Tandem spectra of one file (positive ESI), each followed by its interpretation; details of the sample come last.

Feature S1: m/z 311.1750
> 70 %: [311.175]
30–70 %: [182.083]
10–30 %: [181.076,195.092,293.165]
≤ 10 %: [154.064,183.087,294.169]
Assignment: Ion C19H23N2O2+, likely [M+H]+ of C19H22N2O2; structure open. Observed at 613 s.
Fragment ions: 154.064: C11H8N+; 181.076: C12H9N2+; 195.092: C13H11N2+; 293.165: C19H21N2O+; 311.175: precursor
Ranked candidates for C19H22N2O2 [M+H]+: O=C(O)CCCCCCCc1nccc2c1[nH]c1ccccc12 (in silico) (17%); none of these (83%)

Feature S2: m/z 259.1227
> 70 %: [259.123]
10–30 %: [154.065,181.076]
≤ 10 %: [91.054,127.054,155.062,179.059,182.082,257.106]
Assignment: Ion C18H15N2+, likely [M+H]+ of C18H14N2; structure open. Observed at 615 s.
Fragment ions: 91.054: C7H7+; 127.054: C10H7+; 154.065: C11H8N+; 155.062: C10H7N2+; 179.059: C12H7N2+; 181.076: C12H9N2+; 259.123: precursor
Ranked candidates for C18H14N2 [M+H]+: 1-benzyl-9H-pyrido[3,4-b]indole, c1ccc(Cc2nccc3c2[nH]c2ccccc23)cc1 (25%); Marinoquinoline C, c1ccc(Cc2nc3ccccc3c3cc[nH]c23)cc1 (8%); none of these (67%)

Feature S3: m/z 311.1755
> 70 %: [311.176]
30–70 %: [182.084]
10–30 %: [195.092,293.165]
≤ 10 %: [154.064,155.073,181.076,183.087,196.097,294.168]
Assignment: Ion C19H23N2O2+, likely [M+H]+ of C19H22N2O2; structure open. Observed at 616 s.
Fragment ions: 154.064: C11H8N+; 181.076: C12H9N2+; 195.092: C13H11N2+; 293.165: C19H21N2O+; 311.176: precursor
Ranked candidates for C19H22N2O2 [M+H]+: O=C(O)CCCCCCCc1nccc2c1[nH]c1ccccc12 (in silico) (17%); none of these (83%)

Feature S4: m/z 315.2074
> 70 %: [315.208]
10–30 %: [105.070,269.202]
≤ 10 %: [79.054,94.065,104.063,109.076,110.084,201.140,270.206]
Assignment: Ion C19H27N2O2+, likely [M+H]+ of C19H26N2O2; structure open. Observed at 638 s.
Fragment ions: 79.054: C6H7+; 94.065: C6H8N+; 105.070: C8H9+; 109.076: C6H9N2+; 201.140: C13H17N2+; 269.202: C18H25N2+; 315.208: precursor

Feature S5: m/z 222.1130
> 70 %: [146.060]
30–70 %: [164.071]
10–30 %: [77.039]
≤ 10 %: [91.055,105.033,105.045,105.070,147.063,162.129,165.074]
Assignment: Ion C12H16NO3+, likely [M+H]+ of C12H15NO3; structure open. Class: Benzene and substituted derivatives. Observed at 640 s.
Fragment ions: 77.039: C6H5+; 91.055: C7H7+; 105.033: C7H5O+; 105.070: C8H9+; 146.060: C9H8NO+; 164.071: C9H10NO2+
Ranked candidates for C12H15NO3 [M+H]+: CC(=O)CC(C)Nc1ccccc1C(=O)O (in silico) (22%); none of these (78%)

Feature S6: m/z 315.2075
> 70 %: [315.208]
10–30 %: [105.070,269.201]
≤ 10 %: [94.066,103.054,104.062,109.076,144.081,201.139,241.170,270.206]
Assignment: Ion C19H27N2O2+, likely [M+H]+ of C19H26N2O2; structure open. Observed at 641 s.
Fragment ions: 94.066: C6H8N+; 103.054: C8H7+; 105.070: C8H9+; 109.076: C6H9N2+; 144.081: C10H10N+; 201.139: C13H17N2+; 241.170: C16H21N2+; 269.201: C18H25N2+; 315.208: precursor

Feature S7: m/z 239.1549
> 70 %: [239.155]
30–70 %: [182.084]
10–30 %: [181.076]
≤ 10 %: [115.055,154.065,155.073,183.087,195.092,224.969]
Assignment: Composition C16H19N2+; not identified further. Observed at 642 s.
Fragment ions: 115.055: C9H7+; 154.065: C11H8N+; 181.076: C12H9N2+; 195.092: C13H11N2+; 239.155: precursor

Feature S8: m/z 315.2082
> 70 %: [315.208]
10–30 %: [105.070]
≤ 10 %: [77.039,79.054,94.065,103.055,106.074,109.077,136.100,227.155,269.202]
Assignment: Ion C19H27N2O2+, likely [M+H]+ of C19H26N2O2; structure open. Class: Benzene and substituted derivatives. Observed at 645 s.
Fragment ions: 77.039: C6H5+; 79.054: C6H7+; 94.065: C6H8N+; 103.055: C8H7+; 105.070: C8H9+; 109.077: C6H9N2+; 227.155: C15H19N2+; 269.202: C18H25N2+; 315.208: precursor

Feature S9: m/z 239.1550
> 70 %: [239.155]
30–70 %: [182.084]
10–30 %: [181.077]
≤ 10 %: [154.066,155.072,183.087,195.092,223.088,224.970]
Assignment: Composition C16H19N2+; not identified further. Observed at 646 s.
Fragment ions: 154.066: C11H8N+; 181.077: C12H9N2+; 195.092: C13H11N2+; 239.155: precursor

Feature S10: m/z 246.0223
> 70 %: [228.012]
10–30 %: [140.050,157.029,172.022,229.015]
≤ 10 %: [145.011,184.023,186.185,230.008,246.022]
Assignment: Ion C12H8NO3S+, likely [M+H]+ of C12H7NO3S; structure open. Observed at 654 s.
Fragment ions: 140.050: C10H6N+; 145.011: C9H5S+; 172.022: C10H6NS+; 184.023: C11H6NS+; 246.022: precursor

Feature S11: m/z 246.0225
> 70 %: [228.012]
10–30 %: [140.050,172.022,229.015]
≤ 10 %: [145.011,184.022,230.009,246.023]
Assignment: Ion C12H8NO3S+, likely [M+H]+ of C12H7NO3S; structure open. Observed at 655 s.
Fragment ions: 140.050: C10H6N+; 145.011: C9H5S+; 172.022: C10H6NS+; 184.022: C11H6NS+; 246.023: precursor

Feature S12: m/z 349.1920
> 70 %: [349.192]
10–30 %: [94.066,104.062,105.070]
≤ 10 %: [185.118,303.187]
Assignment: Composition C22H25N2O2+; not identified further. Observed at 655 s.
Fragment ions: 94.066: C6H8N+; 105.070: C8H9+; 303.187: C21H23N2+; 349.192: precursor

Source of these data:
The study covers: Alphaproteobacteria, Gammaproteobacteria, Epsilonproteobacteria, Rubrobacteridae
Acquired on: maXis
Extract: acetone extract of biomass
Material: bacterial cells
Method: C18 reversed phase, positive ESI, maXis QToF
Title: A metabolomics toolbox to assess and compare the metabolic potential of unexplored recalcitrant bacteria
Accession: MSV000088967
